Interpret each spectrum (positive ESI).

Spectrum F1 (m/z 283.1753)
89.060; 1000 <C4H9O2+ (piece *CCOCCO)>
133.086; 445
283.172; 93
177.113; 86 <C8H17O4+ (piece *CCOCCOCCOCCO)>
152.032; 40
265.114; 38
154.084; 30
87.044; 24 <C4H7O2+>
[M+H]+ of Hexaethylene glycol (C12H26O7); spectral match. OCCOCCOCCOCCOCCOCCO Regioisomers cannot be ruled out by MS2. Class: Organic oxygen compounds / Organooxygen compounds. Elutes at 2.6 min.

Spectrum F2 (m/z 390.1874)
243.134; 1000 <C11H19N2O4+>
197.129; 923 <C10H17N2O2+>
102.055; 730 <C4H8NO2+>
84.045; 625 <C4H6NO+>
259.093; 465 <C10H15N2O6+>
132.102; 390 <C6H14NO2+>
86.097; 384 <C5H12N+>
130.050; 360 <C5H8NO3+>
129.066; 179 <C5H9N2O2+>
241.082; 158 <C10H13N2O5+>
225.123; 64 <C11H17N2O3+>
213.087; 57 <C9H13N2O4+>
261.145; 57 <C11H21N2O5+>
198.112; 32
195.077; 31
337.092; 29
309.097; 29
355.103; 28
169.133; 25
141.066; 24
223.072; 23
Likely formula C16H27N3O8 ([M+H]+, ion C16H28N3O8+). Elutes at 2.5 min.

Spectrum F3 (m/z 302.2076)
102.091; 1000 <C5H12NO+>
86.097; 597 <C5H12N+>
185.165; 470 <C10H21N2O+>
123.117; 261 <C9H15+>
213.160; 180 <C11H21N2O2+ (loss of C3H7NO2)>
81.070; 66 <C6H9+>
189.124; 64 <C8H17N2O3+>
84.081; 49 <C5H10N+>
128.107; 43 <C7H14NO+>
203.139; 38
199.181; 27
Likely formula C14H27N3O4 ([M+H]+, ion C14H28N3O4+). Likely class: Polypeptides. Elutes at 2.1 min.

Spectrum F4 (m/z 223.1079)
120.081; 1000 <C8H10N+ phenylalanine immonium>
166.087; 596 <C9H12NO2+ (piece *NC(Cc1ccccc1)C(=O)O)>
177.103; 214 <C10H13N2O+ (loss of CH2O2)>
223.111; 56 <C11H15N2O3+ (precursor)>
149.024; 47
205.134; 35
149.060; 23 <C9H9O2+ (piece *C(Cc1ccccc1)C(=O)O)>
131.049; 21 <C9H7O+ (loss of C2H8N2O2)>
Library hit: Glycyl-L-phenylalanine; C11H14N2O3; [M+H]+; NCC(=O)NC(Cc1ccccc1)C(=O)O. (Organic acids and derivatives / Carboxylic acids and derivatives). Elutes at 2.3 min.

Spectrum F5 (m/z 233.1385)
101.060; 1000 <C5H9O2+>
179.107; 666 <C11H15O2+ (loss of 3 H2O)>
97.065; 510 <C6H9O+>
137.096; 417
139.076; 363 <C8H11O2+ (loss of C3H10O3)>
123.081; 146
115.076; 106 <C6H11O2+>
109.101; 58 <C8H13+>
86.097; 46
95.086; 45 <C7H11+>
188.092; 33
197.117; 31
161.096; 31
114.055; 29
99.044; 26
109.065; 26
155.107; 22
87.100; 21
Likely formula C11H20O5 ([M+H]+, ion C11H21O5+). Elutes at 2.2 min.
Structure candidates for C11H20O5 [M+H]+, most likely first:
CC1CCC2(O1)OC(CCO)CC(O)C2O: 27%
2-(2-hydroxyethyl)-1,7-dioxaspiro[5.5]undecane-4,5-diol, OCCC1CC(O)C(O)C2(CCCCO2)O1: 3%
none of these: 70%

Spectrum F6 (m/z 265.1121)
120.081; 1000 <C8H10N+>
265.112; 636 <C12H17N4OS+ (precursor)>
123.079; 248
122.071; 235 <C6H8N3+>
220.091; 125 <C11H14N3S+ (loss of CH3NO)>
237.117; 118 <C11H17N4S+ (loss of CO)>
219.150; 39
247.145; 33
81.045; 25
191.129; 25
118.086; 24
115.045; 23
174.103; 22
179.064; 20
Best ion formula, uncertain: C12H17N4OS+. Likely class: Diazines. Elutes at 2.8 min.

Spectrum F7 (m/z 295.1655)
136.076; 1000 <C8H10NO+>
120.081; 283 <C8H10N+>
150.078; 253
166.086; 175 <C9H12NO2+>
295.166; 112 <C15H23N2O4+ (precursor)>
119.049; 58 <C8H7O+>
84.045; 55 <C4H6NO+>
91.054; 40 <C7H7+>
86.097; 33 <C5H12N+>
186.092; 26
121.065; 26 <C8H9O+>
232.097; 26
231.112; 23
278.103; 21
130.050; 21
132.102; 21 <C6H14NO2+>
277.118; 20
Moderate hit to H-Tyr-Leu-OH, Oc1ccc(CC(N)C(=O)NC(CC(C)C)C(=O)O)cc1; C15H22N2O4 as [M+H]+. The formula is firmer than the structure. (Organic acids and derivatives > Carboxylic acids and derivatives). Elutes at 2.8 min.

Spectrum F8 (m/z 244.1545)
85.029; 1000 <C4H5O2+>
163.076; 674 <C10H11O2+ (loss of C2H11NO2)>
244.155; 369 <C12H22NO4+ (precursor)>
185.081; 334 <C9H13O4+ (loss of C3H9N)>
145.065; 288 <C10H9O+ (loss of C2H13NO3)>
191.070; 175
117.070; 172 <C9H9+>
173.060; 168
83.049; 140 <C5H7O+>
209.081; 95
147.080; 75 <C10H11O+ (loss of C2H11NO3)>
119.086; 50 <C9H11+>
101.060; 49 <C5H9O2+>
105.070; 41 <C8H9+>
103.054; 39
165.091; 37
91.054; 33
149.060; 33
135.080; 30
121.065; 27
144.102; 21
Level 3: CAR 5:1 | C12H21NO4 | [M+H]+. Elutes at 2.7 min.

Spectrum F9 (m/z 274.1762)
115.087; 1000 <C5H11N2O+>
143.082; 655 <C6H11N2O2+>
132.102; 476 <C6H14NO2+>
86.097; 377 <C5H12N+>
203.139; 232 <C9H19N2O3+ (loss of C3H5NO)>
85.029; 143 <C4H5O2+>
175.076; 60
157.134; 53 <C8H17N2O+>
193.086; 53
239.092; 40
221.081; 37
147.080; 33
175.108; 30
113.060; 26
157.098; 26
129.103; 22
151.076; 20
Likely formula C12H23N3O4 ([M+H]+, ion C12H24N3O4+). Elutes at 2.3 min.
Structure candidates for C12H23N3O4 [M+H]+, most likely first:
Ala-Ala-Leu, CC(C)CC(NC(=O)C(C)NC(=O)C(C)N)C(=O)O: 19%
Ala-Ala-Ile, CCC(C)C(NC(=O)C(C)NC(=O)C(C)N)C(=O)O: 14%
none of these: 67%

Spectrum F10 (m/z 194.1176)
194.118; 1000 <C11H16NO2+ (precursor)>
148.112; 759 <C10H14N+ (loss of CH2O2)>
135.044; 200 <C8H7O2+ (loss of C3H9N)>
176.107; 103 <C11H14NO+ (loss of H2O)>
176.071; 66
131.049; 58 <C9H7O+ (loss of C2H9NO)>
152.071; 31 <C8H10NO2+ (loss of C3H6)>
103.054; 31 <C8H7+ (loss of C3H9NO2)>
148.076; 30
107.049; 30
87.044; 27
149.060; 27
101.060; 27
102.055; 22
166.086; 21
162.092; 20
176.034; 19
121.065; 18
149.071; 16
Likely formula C11H15NO2 ([M+H]+, ion C11H16NO2+). Likely class: Carboxylic acids and derivatives. Elutes at 2.2 min.
Structure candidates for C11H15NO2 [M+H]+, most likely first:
N,N-Dimethyl-phenylalanine, CN(C)C(Cc1ccccc1)C(=O)O: 35%
none of these: 65%

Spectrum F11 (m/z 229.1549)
116.071; 1000 <C5H10NO2+>
86.097; 482 <C5H12N+>
229.155; 144 <C11H21N2O3+ (precursor)>
Likely formula C11H20N2O3 ([M+H]+, ion C11H21N2O3+). Likely class: Carboxylic acids and derivatives. Elutes at 2.4 min.
Structure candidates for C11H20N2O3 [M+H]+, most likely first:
Leucylproline, CC(C)CC(N)C(=O)N1CCCC1C(=O)O: 6%
H-Ile-Pro-OH, CCC(C)C(N)C(=O)N1CCCC1C(=O)O: 6%
none of these: 88%

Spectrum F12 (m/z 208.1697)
208.170; 1000 <C13H22NO+ (precursor)>
91.054; 607 <C7H7+>
116.107; 159 <C6H14NO+ (loss of C7H8)>
136.112; 87 <C9H14N+ (loss of C4H8O)>
100.112; 62 <C6H14N+>
190.086; 33
162.091; 19
190.123; 15
Ion formula C13H22NO+; adduct and structure open. Likely class: Benzene and substituted derivatives. Elutes at 2.1 min.
Structure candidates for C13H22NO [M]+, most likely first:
C[N+](C)(CCCCO)Cc1ccccc1 (in silico): 14%
CCC(O)C[N+](C)(C)Cc1ccccc1 (in silico): 8%
none of these: 78%

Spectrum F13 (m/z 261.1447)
86.097; 1000 <C5H12N+>
132.102; 808 <C6H14NO2+>
84.045; 353 <C4H6NO+>
261.146; 209 <C11H21N2O5+ (precursor)>
198.113; 202 <C10H16NO3+ (loss of CH5NO2)>
244.118; 189 <C11H18NO5+ (loss of NH3)>
130.050; 167 <C5H8NO3+>
142.050; 44 <C6H8NO3+>
169.086; 31 <C9H13O3+ (loss of C2H8N2O2)>
86.060; 31 <C4H8NO+>
[M+H]+ of gamma-Glutamylleucine (C11H20N2O5); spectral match. CC(C)CC(NC(=O)CCC(N)C(=O)O)C(=O)O Isomers are not excluded. Class: Organic acids and derivatives / Carboxylic acids and derivatives. Elutes at 2.6 min.

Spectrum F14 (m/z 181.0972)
122.060; 1000 <C7H8NO+ (loss of C2H5NO)>
136.076; 917 <C8H10NO+ (loss of CH3NO)>
164.071; 489 <C9H10NO2+ (loss of NH3)>
181.098; 327 <C9H13N2O2+ (precursor)>
153.102; 166 <C8H13N2O+ (loss of CO)>
121.084; 125
94.065; 80 <C6H8N+ (loss of C3H5NO2)>
108.081; 66 <C7H10N+ (loss of C2H3NO2)>
123.081; 61
121.065; 58 <C8H9O+ (loss of CH4N2O)>
93.070; 47 <C7H9+ (loss of C2H4N2O2)>
138.091; 46 <C8H12NO+ (loss of HNCO)>
120.081; 44 <C8H10N+ (loss of CH3NO2)>
135.081; 38
107.049; 33
121.101; 33
95.049; 26
163.087; 25
91.054; 25
163.075; 24
107.086; 23
154.087; 22
Ion formula C9H13N2O2+; adduct and structure open. Elutes at 2.7 min.

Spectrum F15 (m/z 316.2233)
86.097; 1000 <C5H12N+>
199.181; 483 <C11H23N2O+>
227.176; 151 <C12H23N2O2+ (loss of C3H7NO2)>
87.044; 146 <C4H7O2+>
203.139; 96 <C9H19N2O3+>
116.071; 60 <C5H10NO2+>
171.149; 55 <C9H19N2O+>
157.098; 49 <C7H13N2O2+>
229.155; 41 <C11H21N2O3+ (loss of C4H9NO)>
173.129; 34
175.097; 30
199.144; 28
281.103; 27
185.092; 21
Likely formula C15H29N3O4 ([M+H]+, ion C15H30N3O4+). Elutes at 2.6 min.
Structure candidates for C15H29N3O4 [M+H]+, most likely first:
Leu-Leu-Ala, CC(C)CC(N)C(=O)NC(CC(C)C)C(=O)NC(C)C(=O)O: 13%
Leu-Ile-Ala, CCC(C)C(NC(=O)C(N)CC(C)C)C(=O)NC(C)C(=O)O: 6%
Ile-Leu-Ala, CCC(C)C(N)C(=O)NC(CC(C)C)C(=O)NC(C)C(=O)O: 5%
Ile-Ile-Ala, CCC(C)C(N)C(=O)NC(C(=O)NC(C)C(=O)O)C(C)CC: 4%
none of these: 72%

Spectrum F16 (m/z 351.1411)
351.142; 1000 <C14H27N2O4S2+ (precursor)>
84.081; 734 <C5H10N+>
288.109; 617 <C13H22NO2S2+ (loss of CH5NO2)>
177.040; 274 <C7H13OS2+>
205.035; 161 <C8H13O2S2+>
319.130; 105
101.042; 94 <C5H9S+>
130.086; 75 <C6H12NO2+>
158.093; 62
166.086; 55 <C9H12NO2+>
120.081; 55 <C8H10N+>
136.076; 48 <C8H10NO+>
122.072; 44
333.142; 39
147.113; 38 <C6H15N2O2+>
333.108; 34
334.131; 32
86.097; 31 <C5H12N+>
186.087; 29
301.117; 27
270.098; 25
141.066; 20
Likely formula C14H26N2O4S2 ([M+H]+, ion C14H27N2O4S2+). Elutes at 2.6 min.

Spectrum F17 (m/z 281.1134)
120.081; 1000 <C8H10N+>
166.086; 789 <C9H12NO2+>
115.075; 411
200.071; 360 <C12H10NO2+ (loss of CH7NO3)>
235.108; 355 <C12H15N2O3+ (loss of CH2O2)>
122.071; 337
175.087; 301 <C10H11N2O+>
88.039; 286 <C3H6NO2+>
123.079; 281
167.093; 280
246.076; 187 <C13H12NO4+ (loss of H2O + NH3)>
221.104; 179
263.102; 123 <C13H15N2O4+ (loss of H2O)>
263.139; 113
147.092; 108 <C9H11N2+>
97.065; 101
221.091; 90
110.071; 75
91.054; 70 <C7H7+>
131.049; 70 <C9H7O+>
217.099; 67
149.082; 62
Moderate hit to Asp-Phe, c1ccccc1CC(NC(=O)C(N)CC(=O)O)C(=O)O; C13H16N2O5 as [M+H]+. The formula is firmer than the structure. (Organic acids and derivatives / Carboxylic acids and derivatives). Elutes at 2.5 min.

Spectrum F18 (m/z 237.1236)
166.086; 1000 <C9H12NO2+ (loss of C3H5NO)>
120.081; 788 <C8H10N+>
237.125; 387 <C12H17N2O3+ (precursor)>
219.112; 102 <C12H15N2O2+ (loss of H2O)>
191.119; 82 <C11H15N2O+ (loss of CH2O2)>
87.044; 34
149.060; 32
219.064; 28
154.061; 25
Likely formula C12H16N2O3 ([M+H]+, ion C12H17N2O3+). Likely class: Carboxylic acids and derivatives. Elutes at 2.2 min.
Structure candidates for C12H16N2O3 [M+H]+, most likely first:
Ala-phe, CC(N)C(=O)NC(Cc1ccccc1)C(=O)O: 30%
none of these: 70%

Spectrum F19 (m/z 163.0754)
117.070; 1000 <C9H9+ (loss of CH2O2)>
163.075; 424 <C10H11O2+ (precursor)>
103.054; 260 <C8H7+ (loss of C2H4O2)>
121.065; 169 <C8H9O+ (loss of C2H2O)>
91.054; 99 <C7H7+ (loss of C3H4O2)>
135.080; 97 <C9H11O+ (loss of CO)>
115.054; 82 <C9H7+ (loss of CH4O2)>
145.065; 70 <C10H9O+ (loss of H2O)>
107.086; 37
119.086; 36
93.070; 34
79.055; 31
145.101; 31
95.013; 26
105.070; 21
Ion formula C10H11O2+; adduct and structure open. Elutes at 2.7 min.

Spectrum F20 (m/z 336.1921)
120.081; 1000 <C8H10N+>
219.150; 636 <C13H19N2O+>
115.076; 273 <C6H11O2+>
247.145; 163 <C14H19N2O2+ (loss of C3H7NO2)>
97.065; 66 <C6H9O+>
86.097; 50 <C5H12N+>
189.124; 48 <C8H17N2O3+>
97.101; 45 <C7H13+>
123.081; 37
237.124; 29
155.107; 26
233.166; 26
141.091; 22
195.138; 21
Likely formula C17H25N3O4 ([M+H]+, ion C17H26N3O4+). Elutes at 2.9 min.
Structure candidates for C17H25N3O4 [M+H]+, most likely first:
Phe-Val-Ala, CC(NC(=O)C(NC(=O)C(N)Cc1ccccc1)C(C)C)C(=O)O: 38%
none of these: 62%

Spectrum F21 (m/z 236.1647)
236.165; 1000 <C14H22NO2+ (precursor)>
91.054; 708 <C7H7+>
144.102; 220 <C7H14NO2+ (loss of C7H8)>
101.060; 67 <C5H9O2+>
136.112; 50 <C9H14N+>
218.081; 34
190.122; 23
218.117; 22
97.065; 21
155.107; 21
183.102; 20
84.081; 18
86.097; 18
123.081; 15
137.096; 14
109.065; 14
Ion formula C14H22NO2+; adduct and structure open. Elutes at 2.7 min.
Structure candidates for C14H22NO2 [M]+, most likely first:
C[N+](C)(CCCCC(=O)O)Cc1ccccc1 (in silico): 17%
none of these: 83%

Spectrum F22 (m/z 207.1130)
120.081; 1000 <C8H10N+ (loss of C3H5NO2)>
207.113; 707 <C11H15N2O2+ (precursor)>
161.108; 423 <C10H13N2+ (loss of CH2O2)>
166.087; 348 <C9H12NO2+ (loss of C2H3N)>
150.078; 54
103.054; 29 <C8H7+>
131.049; 26 <C9H7O+ (loss of C2H8N2O)>
149.060; 24 <C9H9O2+ (loss of C2H6N2)>
147.081; 21
Level 3: related to the [M+H]+ ion of N-acetylphenylalanine, CC(=O)NC(Cc1ccccc1)C(=O)O, with +HN -O (-0.9840 Da). (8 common, 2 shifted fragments) Formula C11H14N2O2, [M+H]+. Most simply O replaced by NH (such as acid to amide), position undetermined. The formula is firmer than the structure. Elutes at 2.6 min.

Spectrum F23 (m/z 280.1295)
200.071; 1000 <C12H10NO2+ (loss of CH8N2O2)>
120.081; 654 <C8H10N+ phenylalanine immonium>
246.076; 652
175.087; 623 <C10H11N2O+>
221.092; 406 <C11H13N2O3+ (piece *C(N)C(=O)NC(Cc1ccccc1)C(=O)O)>
87.055; 314 <C3H7N2O+>
166.086; 312 <C9H12NO2+ (piece *NC(Cc1ccccc1)C(=O)O)>
263.103; 250 <C13H15N2O4+ (loss of NH3)>
177.102; 201 <C10H13N2O+>
234.125; 169 <C12H16N3O2+ (loss of CH2O2)>
91.054; 161 <C7H7+ benzyl/tropylium>
245.092; 129 <C13H13N2O3+ (loss of H2O + NH3)>
182.060; 127 <C12H8NO+ (loss of CH10N2O3)>
131.049; 103 <C9H7O+>
172.076; 86 <C11H10NO+>
217.097; 85 <C12H13N2O2+ (loss of CH5NO2)>
130.065; 82 <C9H8N+>
228.065; 71
164.093; 65
103.054; 59 <C8H7+>
149.024; 56 <C8H5O3+>
149.060; 55 <C9H9O2+ (piece *C(Cc1ccccc1)C(=O)O)>
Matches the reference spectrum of asparaginyl-phenylalanine. Formula C13H17N3O4, ion [M+H]+, structure NC(=O)CC(N)C(=O)NC(Cc1ccccc1)C(=O)O. Class: Carboxylic acids and derivatives. Elutes at 2.2 min.

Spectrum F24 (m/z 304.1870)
145.097; 1000 <C6H13N2O2+>
173.092; 596 <C7H13N2O3+>
132.102; 199 <C6H14NO2+>
100.076; 177 <C5H10NO+>
86.097; 168 <C5H12N+>
101.071; 143 <C4H9N2O+>
203.139; 100 <C9H19N2O3+>
304.190; 79 <C13H26N3O5+ (precursor)>
127.087; 71 <C6H11N2O+>
233.150; 63 <C10H21N2O4+ (loss of C3H5NO)>
110.060; 47 <C6H8NO+>
286.176; 43 <C13H24N3O4+ (loss of H2O)>
83.061; 38
243.135; 33
111.117; 32
155.082; 32
84.045; 29
197.129; 27
Likely formula C13H25N3O5 ([M+H]+, ion C13H26N3O5+). Likely class: Polypeptides. Elutes at 2.4 min.
Structure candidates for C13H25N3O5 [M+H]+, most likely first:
Ala-Thr-Leu, CC(C)CC(NC(=O)C(NC(=O)C(C)N)C(C)O)C(=O)O: 11%
Thr-Ala-Leu, CC(C)CC(NC(=O)C(C)NC(=O)C(N)C(C)O)C(=O)O: 6%
Ala-Thr-Ile, CCC(C)C(NC(=O)C(NC(=O)C(C)N)C(C)O)C(=O)O: 4%
none of these: 79%

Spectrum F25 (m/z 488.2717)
147.077; 1000 <C5H11N2O3+>
229.118; 750 <C10H17N2O4+>
260.161; 682 <C11H22N3O4+>
86.097; 592 <C5H12N+>
201.123; 434 <C9H17N2O3+>
130.050; 422 <C5H8NO3+>
84.045; 93 <C4H6NO+>
342.203; 84 <C16H28N3O5+>
102.055; 75 <C4H8NO2+>
243.134; 62 <C11H19N2O4+>
129.102; 59 <C6H13N2O+>
173.128; 47 <C8H17N2O2+>
215.139; 44 <C10H19N2O3+>
183.113; 42 <C9H15N2O2+>
197.128; 39
101.071; 28
84.081; 28
175.119; 26
147.113; 25
260.195; 21
Likely formula C21H37N5O8 ([M+H]+, ion C21H38N5O8+). Likely class: Polypeptides. Elutes at 2.5 min.

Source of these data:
Sample origin: Pseudo-nitzschia cuspidata
Mass spectrometer: Q Exactive
This injection: method: Q Exactive; treatment: jasmonic acid
Title: 220420 PcuspJA EnvMetabOrbi
Accession: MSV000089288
